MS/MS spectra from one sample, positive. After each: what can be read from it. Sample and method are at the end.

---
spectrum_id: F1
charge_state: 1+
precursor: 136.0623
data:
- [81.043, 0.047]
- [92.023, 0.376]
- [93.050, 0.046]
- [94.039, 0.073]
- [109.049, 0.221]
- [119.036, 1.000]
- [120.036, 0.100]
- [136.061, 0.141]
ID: Composition C5H6N5+; not identified further. (p = 0.98). It comes off at 0.3 min.
Fragment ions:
94.039 = C4H4N3+ (CH2N2 lost)
119.036 = C5H3N4+ (NH3 lost)
136.061 = C5H6N5+ precursor

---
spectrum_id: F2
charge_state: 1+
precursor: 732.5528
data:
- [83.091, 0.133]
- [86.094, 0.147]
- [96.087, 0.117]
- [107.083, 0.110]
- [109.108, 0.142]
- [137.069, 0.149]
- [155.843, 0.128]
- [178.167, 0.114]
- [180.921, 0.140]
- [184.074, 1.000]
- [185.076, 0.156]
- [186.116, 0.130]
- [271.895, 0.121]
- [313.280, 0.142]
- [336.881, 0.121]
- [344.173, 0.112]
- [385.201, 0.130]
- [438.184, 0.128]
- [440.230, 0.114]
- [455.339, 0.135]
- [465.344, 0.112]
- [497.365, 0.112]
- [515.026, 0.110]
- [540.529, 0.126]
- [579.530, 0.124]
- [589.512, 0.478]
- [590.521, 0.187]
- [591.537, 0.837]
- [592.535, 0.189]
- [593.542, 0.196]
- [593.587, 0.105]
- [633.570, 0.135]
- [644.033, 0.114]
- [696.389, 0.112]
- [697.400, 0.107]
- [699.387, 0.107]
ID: Composition C40H79NO8P+; not identified further. Likely class: Glycerophospholipids. (p = 0.97). It comes off at 7.3 min.
Fragment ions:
591.537 = C38H71O4+
593.587 = C39H77O3+

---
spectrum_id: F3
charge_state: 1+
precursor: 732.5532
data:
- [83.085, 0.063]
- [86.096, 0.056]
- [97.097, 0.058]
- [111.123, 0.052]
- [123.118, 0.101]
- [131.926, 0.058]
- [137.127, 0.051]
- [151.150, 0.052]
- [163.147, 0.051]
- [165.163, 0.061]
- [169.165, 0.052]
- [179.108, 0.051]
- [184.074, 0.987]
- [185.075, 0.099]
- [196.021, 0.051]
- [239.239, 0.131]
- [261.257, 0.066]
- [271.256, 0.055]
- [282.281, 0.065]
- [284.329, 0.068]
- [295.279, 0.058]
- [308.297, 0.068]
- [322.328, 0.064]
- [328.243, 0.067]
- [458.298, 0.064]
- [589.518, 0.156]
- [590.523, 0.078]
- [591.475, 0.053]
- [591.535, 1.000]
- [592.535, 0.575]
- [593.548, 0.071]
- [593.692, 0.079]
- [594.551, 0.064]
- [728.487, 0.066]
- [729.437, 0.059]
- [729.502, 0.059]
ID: Composition C40H79NO8P+; not identified further. (p = 0.99). It comes off at 9.4 min.
Fragment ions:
83.085 = C6H11+
86.096 = C5H12N+
163.147 = C12H19+
165.163 = C12H21+
179.108 = C11H15O2+
239.239 = C16H31O+
261.257 = C19H33+
282.281 = C18H36NO+
284.329 = C19H42N+
308.297 = C20H38NO+
589.518 = C38H69O4+
591.475 = C33H68O6P+
591.535 = C38H71O4+
593.548 = C38H73O4+

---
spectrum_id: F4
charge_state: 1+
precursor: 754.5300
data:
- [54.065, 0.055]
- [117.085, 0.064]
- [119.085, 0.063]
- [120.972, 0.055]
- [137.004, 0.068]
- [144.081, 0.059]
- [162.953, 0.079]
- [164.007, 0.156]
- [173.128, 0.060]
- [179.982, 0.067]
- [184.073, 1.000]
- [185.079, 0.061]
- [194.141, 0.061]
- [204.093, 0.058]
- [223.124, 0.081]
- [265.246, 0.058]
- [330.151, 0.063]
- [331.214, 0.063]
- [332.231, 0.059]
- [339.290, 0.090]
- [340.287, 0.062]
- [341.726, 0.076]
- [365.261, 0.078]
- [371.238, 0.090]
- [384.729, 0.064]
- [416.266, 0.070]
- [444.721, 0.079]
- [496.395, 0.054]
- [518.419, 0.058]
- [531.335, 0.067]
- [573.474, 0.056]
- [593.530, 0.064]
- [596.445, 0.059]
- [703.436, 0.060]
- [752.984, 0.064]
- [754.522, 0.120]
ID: Composition C40H78NNaO8P+; not identified further. Likely class: Glycerophospholipids. This ion alone may not settle the call. (p = 0.94). It comes off at 9.4 min.
Fragment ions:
119.085 = C9H11+
144.081 = C10H10N+
164.007 = C2H8NNaO4P+
332.231 = C15H36NNaO3P+

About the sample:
Species named by the depositors: Homo sapiens
Mass spectrometer: maXis
Preparation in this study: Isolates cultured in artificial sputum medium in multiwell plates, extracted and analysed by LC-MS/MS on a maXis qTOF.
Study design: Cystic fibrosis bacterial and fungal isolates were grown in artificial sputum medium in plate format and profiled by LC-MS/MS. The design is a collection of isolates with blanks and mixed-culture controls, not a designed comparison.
Sample metadata: medium: artificial sputum medium; material: culture
Dataset: CF Strains ASM Media
Accession: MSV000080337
